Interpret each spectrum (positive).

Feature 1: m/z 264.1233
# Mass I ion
81.0338 1 C5H5O+
84.0445 2 C4H6NO+
95.0493 2 C6H7O+
113.0597 2 C6H9O2+
126.0551 4 C6H8NO2+
144.0661 2 C6H10NO3+
150.1280 2 C10H16N+
185.0836 1
190.0860 2 C11H12NO2+ (C3H6O2 lost)
190.1232 2 C12H16NO+ (C2H2O3 lost)
196.0969 5 C10H14NO3+ (C4H4O lost)
200.1069 3 C13H14NO+ (CH2O2 + H2O lost)
203.0940 2
204.1011 2
218.1180 11 C13H16NO2+ (CH2O2 lost)
220.1326 3 C13H18NO2+ (CO2 lost)
228.1021 4 C14H14NO2+ (2 H2O lost)
236.1271 1
246.1126 36 C14H16NO3+ (H2O lost)
246.1494 3
247.0991 1
264.1238 100 C14H18NO4+ precursor
Assignment: The ion is C14H18NO4+. Retention time: 117 s.

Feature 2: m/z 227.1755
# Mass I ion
83.0857 4
100.1122 100 C6H14N+
130.0865 3
209.1651 32 C12H21N2O+ (H2O lost)
227.1756 46 C12H23N2O2+ precursor
Assignment: The ion is C12H23N2O2+. Retention time: 114 s.

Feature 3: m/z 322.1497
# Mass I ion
84.0445 5 C4H6NO+
96.0445 5 C5H6NO+
98.0602 5 C5H8NO+
109.0287 3
113.0596 3
124.0759 4 C7H10NO+
125.0597 3
126.0551 19 C6H8NO2+
127.0396 2
135.0443 4 C8H7O2+
138.0551 100 C7H8NO2+
144.0657 19 C6H10NO3+
168.0657 21 C8H10NO3+
181.0498 2
186.0763 18 C8H12NO4+
195.0656 3
227.0914 8 C11H15O5+ (C2H9NO3 lost)
277.1190 2
290.1241 9 C12H20NO7+ (CH4O lost)
304.1241 3
304.1626 3
305.1133 4
Assignment: C13H24NO8+; most likely C13H23NO8 as [M+H]+. No structure assigned. Likely class: Organooxygen compounds. Retention time: 117 s.
Structure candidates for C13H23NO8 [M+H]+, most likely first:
- 30% COC(=O)C(C)OC1C(O)C(CO)OC(OC)C1NC(C)=O
- 3% CC(=O)NC1C(OCCCCC(=O)O)OC(CO)C(O)C1O
- 67% none of these

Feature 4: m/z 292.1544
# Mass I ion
95.0494 2 C6H7O+
96.0808 2 C6H10N+
99.0444 2 C5H7O2+
110.0967 2 C7H12N+
111.0446 2 C6H7O2+
113.0599 2 C6H9O2+
169.0862 1 C9H13O3+
176.0929 2 C7H14NO4+
210.0765 2 C10H12NO4+ (C6H10 lost)
228.0863 1
228.1381 2 C15H18NO+ (CH2O2 + H2O lost)
232.1345 1
239.0911 2
246.1139 1
257.1027 2
259.1295 2
274.1097 3
274.1444 7 C16H20NO3+ (H2O lost)
274.1729 2
275.1055 2
275.1412 1
292.1557 100 C16H22NO4+ precursor
Assignment: The ion is C16H22NO4+. Retention time: 118 s.
Structure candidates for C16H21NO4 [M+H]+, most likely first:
- 11% COc1ccc(NC(=O)CC2(CC(=O)O)CCCC2)cc1
- 4% COc1cccc(NC(=O)CC2(CC(=O)O)CCCC2)c1
- 4% CCOC(=O)C1(C(=O)Nc2ccc(OC)cc2)CC1(C)C
- 81% none of these

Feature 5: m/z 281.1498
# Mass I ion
103.0391 1 C4H7O3+
122.0723 1
123.0795 1
136.0760 1 C8H10NO+
189.1032 1
207.1136 1 C11H15N2O2+ (C3H6O2 lost)
219.1143 1
219.1494 1
221.0948 1
221.1292 1 C12H17N2O2+ (C2H4O2 lost)
235.1101 1
235.1448 1
236.0906 1
237.1236 1 C12H17N2O3+ (C2H4O lost)
245.0941 1
245.1288 26 C14H17N2O2+ (2 H2O lost)
249.0874 2
263.1033 3
263.1389 21 C14H19N2O3+ (H2O lost)
264.0865 1
264.1225 3 C14H18NO4+ (NH3 lost)
281.1501 100 C14H21N2O4+ precursor
Assignment: The ion is C14H21N2O4+. Retention time: 120 s.
Structure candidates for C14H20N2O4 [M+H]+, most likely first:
- 16% NCCCC(NC(Cc1ccccc1)C(=O)O)C(=O)O
- 9% 2,5-bis(propylamino)terephthalic acid, CCCNc1cc(C(=O)O)c(NCCC)cc1C(=O)O
- 75% none of these

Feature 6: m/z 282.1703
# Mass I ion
105.0700 3 C8H9+
115.0390 5 C5H7O3+
131.0856 3 C10H11+
132.0809 3 C9H10N+
149.0964 9 C10H13O+
151.0756 8 C9H11O2+
160.0758 3
176.1068 3 C11H14NO+
178.0865 15 C10H12NO2+
191.1067 5 C12H15O2+ (C3H9NO2 lost)
194.1179 10 C11H16NO2+ (C4H8O2 lost)
197.0451 3
218.1177 3 C13H16NO2+ (C2H8O2 lost)
222.1122 4 C12H16NO3+ (C3H8O lost)
224.0921 13 C11H14NO4+ (C4H10 lost)
236.1286 27 C13H18NO3+ (C2H6O lost)
240.1232 6 C12H18NO4+ (C3H6 lost)
246.1319 8
264.1241 4
264.1622 4
265.1190 5
282.1713 100 C15H24NO4+ precursor
Assignment: The ion is C15H24NO4+. Retention time: 117 s.

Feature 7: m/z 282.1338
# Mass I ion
105.0700 3 C8H9+
107.0856 2 C8H11+
111.0806 2 C7H11O+
115.0392 3 C5H7O3+
131.0858 2 C10H11+
149.0964 8 C10H13O+
151.0757 8 C9H11O2+
160.0759 4 C10H10NO+
176.1068 3 C11H14NO+
178.0864 14 C10H12NO2+
191.1068 6 C12H15O2+ (C2H5NO3 lost)
194.1177 11 C11H16NO2+ (C3H4O3 lost)
218.1178 3 C13H16NO2+ (CH2O2 + H2O lost)
222.1122 4 C12H16NO3+ (C2H4O2 lost)
224.0921 15 C11H14NO4+ (C3H6O lost)
236.1284 30 C13H18NO3+ (CH2O2 lost)
240.1232 7 C12H18NO4+ (C2H2O lost)
246.1326 7
264.1236 3 C14H18NO4+ (H2O lost)
264.1606 4
265.1190 4
282.1345 100 C14H20NO5+ precursor
Assignment: C14H20NO5+; most likely C14H19NO5 as [M+H]+. No structure assigned. Likely class: Carboxylic acids and derivatives. Retention time: 119 s.
Structure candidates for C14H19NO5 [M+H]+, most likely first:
- 22% CC(=O)C=CC=C(C)C1CNC(C(=O)O)C1CC(=O)O (in silico)
- 78% none of these

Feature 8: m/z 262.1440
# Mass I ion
97.0650 1 C6H9O+
113.0598 1 C6H9O2+
125.0599 1 C7H9O2+
142.0503 2 C6H8NO3+
152.0708 1 C8H10NO2+
153.0549 2 C8H9O3+
158.0809 1 C7H12NO3+
167.0704 6 C9H11O3+ (C6H9N lost)
170.0819 1 C8H12NO3+ (C7H8 lost)
181.0862 1 C10H13O3+ (C5H7N lost)
185.0810 1
188.0919 2
191.0704 2 C11H11O3+ (C4H9N lost)
209.0817 2
216.1391 6 C14H18NO+ (CH2O2 lost)
220.1180 2
227.0917 3
230.1011 1
244.0962 1
244.1332 3 C15H18NO2+ (H2O lost)
245.0811 1
262.1446 100 C15H20NO3+ precursor
Assignment: The ion is C15H20NO3+. Retention time: 118 s.
Structure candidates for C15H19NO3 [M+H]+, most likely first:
- 10% O=C1C=C2C(CCN3C(=O)CC4CCCCC243)CO1
- 90% none of these

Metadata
MS platform: Q Exactive
Preparation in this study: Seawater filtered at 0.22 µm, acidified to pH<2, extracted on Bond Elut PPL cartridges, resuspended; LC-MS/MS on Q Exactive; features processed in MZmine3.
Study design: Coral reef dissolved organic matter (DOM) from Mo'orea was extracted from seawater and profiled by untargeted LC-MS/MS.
Sample: method: Q Exactive LC-MS/MS, PPL extract; run type: standard
Study: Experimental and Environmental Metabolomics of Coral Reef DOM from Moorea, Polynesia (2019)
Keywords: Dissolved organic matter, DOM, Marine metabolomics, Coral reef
